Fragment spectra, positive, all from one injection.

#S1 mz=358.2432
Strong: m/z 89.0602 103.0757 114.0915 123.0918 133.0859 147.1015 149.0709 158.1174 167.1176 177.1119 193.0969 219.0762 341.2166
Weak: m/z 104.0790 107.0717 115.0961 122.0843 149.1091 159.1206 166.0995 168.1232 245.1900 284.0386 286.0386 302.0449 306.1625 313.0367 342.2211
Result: Composition C15H36NO8+; not identified further. Observed at 140 s.
Peaks: m/z 89.0602 C4H9O2+; m/z 103.0757 C5H11O2+; m/z 107.0717 C4H11O3+; m/z 133.0859 C6H13O3+; m/z 147.1015 C7H15O3+; m/z 158.1174 C8H16NO2+; m/z 177.1119 C8H17O4+; m/z 341.2166 C15H33O8+ (NH3 lost)

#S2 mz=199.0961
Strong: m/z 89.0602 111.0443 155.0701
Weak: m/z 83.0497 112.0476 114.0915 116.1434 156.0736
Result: Composition C10H15O4+; not identified further. Observed at 155 s.
Peaks: m/z 89.0602 C4H9O2+; m/z 111.0443 C6H7O2+ (C4H8O2 lost)

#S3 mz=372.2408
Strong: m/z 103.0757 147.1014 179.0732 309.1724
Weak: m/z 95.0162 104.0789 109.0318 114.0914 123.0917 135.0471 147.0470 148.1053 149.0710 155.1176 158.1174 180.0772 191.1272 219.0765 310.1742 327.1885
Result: No confident match or formula. Observed at 149 s.

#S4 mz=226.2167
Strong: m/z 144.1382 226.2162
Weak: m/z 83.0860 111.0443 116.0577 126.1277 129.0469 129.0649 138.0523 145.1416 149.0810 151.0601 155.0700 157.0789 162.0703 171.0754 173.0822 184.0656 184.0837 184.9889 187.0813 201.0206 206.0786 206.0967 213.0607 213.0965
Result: Likely formula C14H27NO ([M+H]+, ion C14H28NO+). Class: Organonitrogen compounds. Observed at 149 s.
Structure candidates for C14H27NO [M+H]+, most likely first: 2-(dicyclohexylamino)ethanol, OCCN(C1CCCCC1)C1CCCCC1 (0.27); N-cyclohexyloctanamide, CCCCCCCC(=O)NC1CCCCC1 (0.05); not listed (0.68)
Peaks: m/z 83.0860 C6H11+; m/z 126.1277 C8H16N+; m/z 144.1382 C8H18NO+ (C6H10 lost); m/z 226.2162 C14H28NO+ (precursor)

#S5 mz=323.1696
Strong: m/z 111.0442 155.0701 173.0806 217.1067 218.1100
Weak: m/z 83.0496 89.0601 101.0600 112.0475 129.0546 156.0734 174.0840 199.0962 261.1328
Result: Composition C14H27O8+; not identified further. Class: Fatty Acyls. Observed at 142 s.
Peaks: m/z 83.0496 C5H7O+; m/z 89.0601 C4H9O2+; m/z 101.0600 C5H9O2+; m/z 111.0442 C6H7O2+; m/z 129.0546 C6H9O3+; m/z 173.0806 C8H13O4+; m/z 217.1067 C10H17O5+; m/z 261.1328 C12H21O6+ (C2H6O2 lost)

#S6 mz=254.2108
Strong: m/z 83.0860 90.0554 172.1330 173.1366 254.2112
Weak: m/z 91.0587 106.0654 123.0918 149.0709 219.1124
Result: Composition C15H28NO2+; not identified further. Observed at 143 s.
Peaks: m/z 83.0860 C6H11+; m/z 90.0554 C3H8NO2+; m/z 172.1330 C9H18NO2+ (C6H10 lost); m/z 254.2112 C15H28NO2+ (precursor)

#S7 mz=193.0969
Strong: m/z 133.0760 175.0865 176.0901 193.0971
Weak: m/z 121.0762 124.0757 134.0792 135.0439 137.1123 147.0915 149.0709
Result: Composition C10H13N2O2+; not identified further. Observed at 153 s.
Peaks: m/z 121.0762 C7H9N2+ (C3H4O2 lost); m/z 133.0760 C8H9N2+ (C2H4O2 lost); m/z 135.0439 C8H7O2+ (C2H6N2 lost); m/z 147.0915 C9H11N2+ (CH2O2 lost); m/z 149.0709 C8H9N2O+ (C2H4O lost); m/z 175.0865 C10H11N2O+ (H2O lost); m/z 193.0971 C10H13N2O2+ (precursor)

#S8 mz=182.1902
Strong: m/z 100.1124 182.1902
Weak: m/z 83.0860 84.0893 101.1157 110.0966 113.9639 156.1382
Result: Composition C12H24N+; not identified further. Class: Organonitrogen compounds. Observed at 150 s.
Peaks: m/z 83.0860 C6H11+ (C6H13N lost); m/z 100.1124 C6H14N+ (C6H10 lost); m/z 110.0966 C7H12N+ (C5H12 lost); m/z 182.1902 C12H24N+ (precursor)

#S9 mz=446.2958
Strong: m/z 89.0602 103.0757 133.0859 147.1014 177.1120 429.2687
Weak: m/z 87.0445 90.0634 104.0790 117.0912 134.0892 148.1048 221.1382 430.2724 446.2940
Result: Likely formula C19H40O10 ([M+NH4]+, ion C19H44NO10+). Class: Organooxygen compounds. Observed at 152 s.
Structure candidates for C19H40O10 [M+NH4]+, most likely first: nonaethylene glycol monomethyl ether, COCCOCCOCCOCCOCCOCCOCCOCCOCCO (0.50); not listed (0.50)
Peaks: m/z 87.0445 C4H7O2+; m/z 89.0602 C4H9O2+; m/z 103.0757 C5H11O2+; m/z 133.0859 C6H13O3+; m/z 147.1014 C7H15O3+; m/z 177.1120 C8H17O4+; m/z 429.2687 C19H41O10+ (NH3 lost); m/z 446.2940 C19H44NO10+ (precursor)

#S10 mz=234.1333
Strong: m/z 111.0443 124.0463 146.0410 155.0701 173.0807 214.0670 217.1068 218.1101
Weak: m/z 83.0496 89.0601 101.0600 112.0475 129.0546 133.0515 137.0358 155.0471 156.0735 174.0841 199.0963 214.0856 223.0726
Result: Composition C10H20NO5+; not identified further. Observed at 144 s.
Peaks: m/z 83.0496 C5H7O+; m/z 89.0601 C4H9O2+; m/z 101.0600 C5H9O2+; m/z 111.0443 C6H7O2+; m/z 129.0546 C6H9O3+; m/z 133.0515 C5H9O4+; m/z 173.0807 C8H13O4+ (C2H7NO lost); m/z 199.0963 C10H15O4+ (H2O + NH3 lost); m/z 217.1068 C10H17O5+ (NH3 lost)

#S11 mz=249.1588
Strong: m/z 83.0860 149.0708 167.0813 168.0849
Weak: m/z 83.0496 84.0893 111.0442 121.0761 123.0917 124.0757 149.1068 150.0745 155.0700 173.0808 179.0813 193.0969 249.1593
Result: Likely formula C14H20N2O2 ([M+H]+, ion C14H21N2O2+). Class: Benzene and substituted derivatives. Observed at 147 s.
Peaks: m/z 83.0860 C6H11+; m/z 121.0761 C7H9N2+; m/z 124.0757 C7H10NO+; m/z 149.0708 C8H9N2O+; m/z 167.0813 C8H11N2O2+ (C6H10 lost); m/z 179.0813 C9H11N2O2+ (C5H10 lost); m/z 193.0969 C10H13N2O2+ (C4H8 lost); m/z 249.1593 C14H21N2O2+ (precursor)

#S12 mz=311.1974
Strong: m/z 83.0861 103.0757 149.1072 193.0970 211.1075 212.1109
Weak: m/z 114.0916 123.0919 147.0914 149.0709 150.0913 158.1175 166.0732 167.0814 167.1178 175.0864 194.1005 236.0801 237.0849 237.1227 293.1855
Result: Likely formula C16H26N2O4 ([M+H]+, ion C16H27N2O4+). Class: Benzene and substituted derivatives. Observed at 151 s.
Peaks: m/z 83.0861 C6H11+; m/z 103.0757 C5H11O2+; m/z 149.0709 C8H9N2O+; m/z 149.1072 C9H13N2+; m/z 167.0814 C8H11N2O2+; m/z 193.0970 C10H13N2O2+; m/z 211.1075 C10H15N2O3+

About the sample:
Organism or sample type: Homo sapiens
Instrument: Q Exactive
Preparation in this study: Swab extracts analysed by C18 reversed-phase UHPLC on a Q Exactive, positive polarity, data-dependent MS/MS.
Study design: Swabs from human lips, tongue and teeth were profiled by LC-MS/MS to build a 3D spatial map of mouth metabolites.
Material: mouth swab
Method: C18 RP-UHPLC, Q Exactive, positive mode
Study: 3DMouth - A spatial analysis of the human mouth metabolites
Tags: Human, Swab, Mouth, Teeth
